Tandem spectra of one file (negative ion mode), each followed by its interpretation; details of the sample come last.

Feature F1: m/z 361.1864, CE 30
50-100% | 59.014 [C2H3O2-]
20-50% | 57.034 [C3H5O-]
5-20% | 58.072	99.046 [C5H7O2-]	113.061 [C6H9O2-]
Annotation?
Composition C17H29O8-; not identified further. RT = 13.1 min

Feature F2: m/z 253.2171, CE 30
50-100% | 209.154 [C13H21O2- loss of C3H8]	253.218 [precursor]
5-20% | 56.062	143.916	241.771
Best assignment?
Composition C16H29O2-; not identified further. Possibly formed in the source. RT = 13.1 min

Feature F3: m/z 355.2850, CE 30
50-100% | 59.014 [C2H3O2-]	87.009 [C3H3O3-]	355.285 [precursor]
20-50% | 339.075
What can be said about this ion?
Composition C21H39O4-; not identified further. RT = 13.1 min

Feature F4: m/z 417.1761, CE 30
50-100% | 59.014 [C2H3O2-]
5-20% | 97.066 [C6H9O-]	402.919	405.323
Which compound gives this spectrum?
Composition C19H29O10-; not identified further. RT = 13.1 min

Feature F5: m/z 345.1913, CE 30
50-100% | 59.014 [C2H3O2-]
20-50% | 57.035 [C3H5O-]	87.009 [C3H3O3-]	113.061 [C6H9O2-]
5-20% | 70.009	104.927	170.159
Best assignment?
Composition C17H29O7-; not identified further. RT = 13.1 min

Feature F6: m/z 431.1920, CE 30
50-100% | 59.014 [C2H3O2-]
20-50% | 57.035 [C3H5O-]	87.008 [C3H3O3-]	143.072 [C7H11O3-]
5-20% | 210.877
What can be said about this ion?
Composition C20H31O10-; not identified further. RT = 13.1 min

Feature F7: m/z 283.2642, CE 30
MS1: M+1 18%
50-100% | 283.264 [precursor]
0-5% | 57.035 [C3H5O-]	59.014 [C2H3O2-]	83.050 [C5H7O-]	99.045 [C5H7O2-]	239.202 [C15H27O2- loss of C3H8]
Which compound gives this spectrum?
Composition C18H35O2-; not identified further. Class: Fatty Acyls. RT = 13.2 min

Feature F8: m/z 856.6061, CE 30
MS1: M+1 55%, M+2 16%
50-100% | 279.233 [C18H31O2-]
20-50% | 295.264 [C19H35O2-]	782.571 [C44H81NO8P- loss of C3H6O2]
5-20% | 280.236	520.345
0-5% | 168.043	283.263	296.268	775.543	783.569
Best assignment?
Head-group and chain ions give phosphatidylcholine: PC 18:2_19:1, C45H84NO8P, [M+CH3COO]-. RT = 13.2 min

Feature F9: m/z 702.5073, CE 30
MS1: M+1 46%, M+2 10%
50-100% | 267.233 [C17H31O2-]
20-50% | 255.233 [C16H31O2-]
5-20% | 268.237	702.509 [precursor]
0-5% | 140.012 [C2H7NO4P-]	267.195	452.278
What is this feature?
Level 3: PE 16:0_17:1 | C38H74NO8P | [M-H]-. Double-bond positions are not determined. RT = 13.2 min

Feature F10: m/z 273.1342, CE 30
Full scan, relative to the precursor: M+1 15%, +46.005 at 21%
50-100% | 59.014 [C2H3O2-]	87.009 [C3H3O3-]	213.077 [C10H13O5- loss of C3H8O]	273.135 [precursor]
5-20% | 57.920	169.087 [C9H13O3-]	198.025
Which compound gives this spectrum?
Composition C13H21O6-; not identified further. RT = 13.2 min

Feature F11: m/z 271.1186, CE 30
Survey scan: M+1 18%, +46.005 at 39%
50-100% | 271.119 [precursor]
20-50% | 59.014 [C2H3O2-]	87.009 [C3H3O3-]	183.102 [C10H15O3- loss of C3H4O3]	227.129 [C12H19O4- loss of CO2]
5-20% | 99.045 [C5H7O2-]	127.079	130.077	139.076 [C8H11O2-]	214.798
Identity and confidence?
Composition C13H19O6-; not identified further. RT = 13.2 min

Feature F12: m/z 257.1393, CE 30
50-100% | 59.014 [C2H3O2-]	257.140 [precursor]
20-50% | 87.009 [C3H3O3-]	97.894	153.091 [C9H13O2-]	195.104 [C11H15O3- loss of C2H6O2]	213.114 [C11H17O4- loss of C2H4O]
Annotation?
Composition C13H21O5-; not identified further. RT = 13.2 min

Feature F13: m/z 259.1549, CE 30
50-100% | 87.009 [C3H3O3-]
20-50% | 57.034 [C3H5O-]	59.014 [C2H3O2-]	99.045 [C5H7O2-]	259.156 [precursor]
5-20% | 70.069	73.030 [C3H5O2-]	77.024 [C2H5O3-]	113.061 [C6H9O2-]	143.072 [C7H11O3-]	184.099
What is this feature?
Composition C13H23O5-; not identified further. RT = 13.2 min

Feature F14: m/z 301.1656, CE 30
50-100% | 59.014 [C2H3O2-]
20-50% | 57.035 [C3H5O-]	87.009 [C3H3O3-]	99.045 [C5H7O2-]	301.167 [precursor]
5-20% | 71.013 [C3H3O2-]	77.088
Best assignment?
Composition C15H25O6-; not identified further. RT = 13.2 min

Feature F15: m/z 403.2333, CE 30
50-100% | 59.014 [C2H3O2-]
20-50% | 57.035 [C3H5O-]
5-20% | 73.029 [C3H5O2-]	147.974	167.063
Annotation?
Composition C20H35O8-; not identified further. RT = 13.2 min

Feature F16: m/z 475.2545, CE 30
50-100% | 59.014 [C2H3O2-]
20-50% | 57.035 [C3H5O-]	57.052
5-20% | 59.987	66.884	113.061 [C6H9O2-]
What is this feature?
Composition C23H39O10-; not identified further. RT = 13.2 min

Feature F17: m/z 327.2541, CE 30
50-100% | 59.014 [C2H3O2-]	327.255 [precursor]
20-50% | 87.009 [C3H3O3-]	99.046 [C5H7O2-]	203.838	309.245
5-20% | 50.901
Which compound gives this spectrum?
Composition C19H35O4-; not identified further. RT = 13.2 min

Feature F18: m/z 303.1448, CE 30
50-100% | 59.014 [C2H3O2-]
20-50% | 87.009 [C3H3O3-]
5-20% | 99.045 [C5H7O2-]
Best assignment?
Composition C14H23O7-; not identified further. RT = 13.2 min

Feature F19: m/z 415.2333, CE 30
50-100% | 59.014 [C2H3O2-]
20-50% | 87.009 [C3H3O3-]
5-20% | 53.076	121.070	138.818	143.072 [C7H11O3-]	373.204
Which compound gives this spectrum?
Composition C21H35O8-; not identified further. RT = 13.2 min

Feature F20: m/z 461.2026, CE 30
50-100% | 59.014 [C2H3O2-]
20-50% | 97.066 [C6H9O-]	113.060 [C6H9O2-]
5-20% | 73.012	99.045 [C5H7O2-]	352.178
What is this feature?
Composition C21H33O11-; not identified further. RT = 13.2 min

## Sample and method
Organism or sample type: Caenorhabditis elegans
Mass spectrometer: Thermo Orbitrap ID-X Tribrid
Medium: NGM plates with OP50, 51 mM NaCl
Genotype: osm-8(dr170) mutant
Method: negative mode lipidomics, C18
Time: day 1 adult
Material: whole worms (day 1 adults)
Sample: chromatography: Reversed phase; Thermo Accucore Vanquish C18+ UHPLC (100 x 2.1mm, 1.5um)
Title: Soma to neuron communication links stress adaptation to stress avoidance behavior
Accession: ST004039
